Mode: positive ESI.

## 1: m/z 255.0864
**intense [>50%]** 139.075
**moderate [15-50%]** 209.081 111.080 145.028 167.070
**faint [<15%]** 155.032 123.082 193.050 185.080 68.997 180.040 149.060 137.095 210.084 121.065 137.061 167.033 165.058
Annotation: C12H15O6+; most likely C12H14O6 as [M+H]+. No structure assigned. RT = 189 s.
Structure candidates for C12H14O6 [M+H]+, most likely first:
  CC1(C)OC2=CC(=O)C3(C)OC3C23OC(O)C1O3: 5%
  3-[2-(2,5-dioxooxolan-3-yl)ethyl]-4-ethyloxolane-2,5-dione, CCC1C(=O)OC(=O)C1CCC1CC(=O)OC1=O: 5%
  CC1C(=O)OC(=O)C1CCC1C(=O)OC(=O)C1C: 3%
  not listed: 87%
Fragment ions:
  209.081 C11H13O4+ (CH2O2 lost)
  185.080 C9H13O4+ (C3H2O2 lost)
  167.070 C9H11O3+ (C3H4O3 lost)
  167.033 C8H7O4+ (C4H8O2 lost)
  149.060 C9H9O2+
  145.028 C9H5O2+
  139.075 C8H11O2+
  137.095 C9H13O+
  121.065 C8H9O+
  111.080 C7H11O+
  68.997 C3HO2+

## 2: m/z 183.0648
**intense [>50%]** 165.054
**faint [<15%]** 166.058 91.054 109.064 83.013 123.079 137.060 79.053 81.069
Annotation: C9H11O4+; most likely C9H10O4 as [M+H]+. No structure assigned. RT = 190 s.
Structure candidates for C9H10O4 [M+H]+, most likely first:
  b-Orcinolcarboxylic acid, Cc1cc(O)c(C)c(O)c1C(=O)O: 14%
  not listed: 86%
Fragment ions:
  165.054 C9H9O3+ (H2O lost)
  137.060 C8H9O2+ (CH2O2 lost)
  109.064 C7H9O+ (C2H2O3 lost)
  91.054 C7H7+ (C2H4O4 lost)
  83.013 C4H3O2+
  79.053 C6H7+

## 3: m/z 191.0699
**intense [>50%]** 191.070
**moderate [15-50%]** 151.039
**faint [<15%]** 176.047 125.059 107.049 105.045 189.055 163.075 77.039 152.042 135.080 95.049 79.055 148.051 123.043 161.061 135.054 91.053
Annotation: Composition C11H11O3+; not identified further. Likely class: Benzopyrans. RT = 192 s.
Fragment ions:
  191.070 precursor
  176.047 C10H8O3+•
  163.075 C10H11O2+ (CO lost)
  151.039 C8H7O3+ (C3H4 lost)
  135.080 C9H11O+ (C2O2 lost)
  125.059 C7H9O2+ (C4H2O lost)
  107.049 C7H7O+ (C4H4O2 lost)
  95.049 C6H7O+ (C5H4O2 lost)
  77.039 C6H5+

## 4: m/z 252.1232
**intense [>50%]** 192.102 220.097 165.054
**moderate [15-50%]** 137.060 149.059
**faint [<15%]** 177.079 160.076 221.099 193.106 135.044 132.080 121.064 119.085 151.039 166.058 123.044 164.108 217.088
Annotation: Composition C13H18NO4+; not identified further. RT = 196 s.
Fragment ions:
  192.102 C11H14NO2+ (C2H4O2 lost)
  165.054 C9H9O3+ (C4H9NO lost)
  160.076 C10H10NO+ (C3H8O3 lost)
  151.039 C8H7O3+
  149.059 C9H9O2+
  137.060 C8H9O2+
  135.044 C8H7O2+
  132.080 C9H10N+
  121.064 C8H9O+
  119.085 C9H11+

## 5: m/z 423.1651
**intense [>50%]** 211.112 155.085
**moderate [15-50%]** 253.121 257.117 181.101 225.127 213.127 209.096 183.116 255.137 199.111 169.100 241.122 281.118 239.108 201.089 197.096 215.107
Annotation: C21H27O9+; most likely C21H26O9 as [M+H]+. No structure assigned. RT = 196 s.
Fragment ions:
  255.137 C17H19O2+
  253.121 C17H17O2+
  241.122 C16H17O2+
  225.127 C16H17O+
  215.107 C14H15O2+
  213.127 C15H17O+
  211.112 C15H15O+
  209.096 C15H13O+
  199.111 C14H15O+
  197.096 C14H13O+
  183.116 C14H15+
  181.101 C14H13+
  169.100 C13H13+
  155.085 C12H11+

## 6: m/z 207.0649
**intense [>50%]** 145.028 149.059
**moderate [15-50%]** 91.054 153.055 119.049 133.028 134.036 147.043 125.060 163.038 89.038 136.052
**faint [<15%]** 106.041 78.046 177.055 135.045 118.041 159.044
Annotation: Composition C11H11O4+; not identified further. RT = 200 s.
Fragment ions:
  163.038 C9H7O3+ (C2H4O lost)
  159.044 C10H7O2+ (CH4O2 lost)
  153.055 C8H9O3+ (C3H2O lost)
  149.059 C9H9O2+ (C2H2O2 lost)
  147.043 C9H7O2+ (C2H4O2 lost)
  145.028 C9H5O2+ (C2H6O2 lost)
  136.052 C8H8O2+•
  134.036 C8H6O2+•
  133.028 C8H5O2+ (C3H6O2 lost)
  125.060 C7H9O2+ (C4H2O2 lost)
  119.049 C8H7O+ (C3H4O3 lost)
  118.041 C8H6O+•
  106.041 C7H6O+•
  91.054 C7H7+
  89.038 C7H5+
  78.046 C6H6+•

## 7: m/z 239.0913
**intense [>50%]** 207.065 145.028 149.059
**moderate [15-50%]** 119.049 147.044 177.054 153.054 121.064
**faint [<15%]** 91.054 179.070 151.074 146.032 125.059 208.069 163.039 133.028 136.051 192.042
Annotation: C12H15O5+; most likely C12H14O5 as [M+H]+. No structure assigned. RT = 200 s.
Fragment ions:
  207.065 C11H11O4+ (CH4O lost)
  179.070 C10H11O3+ (C2H4O2 lost)
  177.054 C10H9O3+ (C2H6O2 lost)
  163.039 C9H7O3+ (C3H8O2 lost)
  153.054 C8H9O3+ (C4H6O2 lost)
  151.074 C9H11O2+ (C3H4O3 lost)
  149.059 C9H9O2+ (C3H6O3 lost)
  147.044 C9H7O2+ (C3H8O3 lost)
  145.028 C9H5O2+ (C3H10O3 lost)
  133.028 C8H5O2+
  125.059 C7H9O2+
  121.064 C8H9O+
  119.049 C8H7O+
  91.054 C7H7+

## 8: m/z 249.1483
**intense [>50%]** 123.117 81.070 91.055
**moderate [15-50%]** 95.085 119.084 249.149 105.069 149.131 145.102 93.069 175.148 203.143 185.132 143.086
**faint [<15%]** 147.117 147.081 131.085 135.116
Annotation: Composition C15H21O3+; not identified further. RT = 203 s.
Fragment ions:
  249.149 precursor
  203.143 C14H19O+ (CH2O2 lost)
  185.132 C14H17+ (CH2O2 + H2O lost)
  175.148 C13H19+ (C2H2O3 lost)
  149.131 C11H17+
  147.117 C11H15+
  145.102 C11H13+
  143.086 C11H11+
  135.116 C10H15+
  131.085 C10H11+
  123.117 C9H15+
  119.084 C9H11+
  105.069 C8H9+
  95.085 C7H11+
  93.069 C7H9+
  91.055 C7H7+
  81.070 C6H9+

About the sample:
Organism: Curreya grandicipis
Mass spectrometer: impact HD
Preparation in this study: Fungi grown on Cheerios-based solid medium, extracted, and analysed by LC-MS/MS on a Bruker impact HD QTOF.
Material: fungal culture extract
Medium: Cheerios-based medium
Dataset: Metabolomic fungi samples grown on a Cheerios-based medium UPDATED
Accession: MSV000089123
